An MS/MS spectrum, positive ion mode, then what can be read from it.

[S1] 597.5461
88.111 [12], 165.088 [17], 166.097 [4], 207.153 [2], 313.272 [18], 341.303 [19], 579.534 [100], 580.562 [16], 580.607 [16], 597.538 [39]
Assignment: Composition C37H73O5+; not identified further. This ion alone may not settle the call. (p = 0.91). Observed at 8.4 min.

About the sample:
Species: Homo sapiens
Clinical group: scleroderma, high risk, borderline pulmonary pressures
Material: plasma
Method: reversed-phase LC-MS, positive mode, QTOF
Treatment: rest
Data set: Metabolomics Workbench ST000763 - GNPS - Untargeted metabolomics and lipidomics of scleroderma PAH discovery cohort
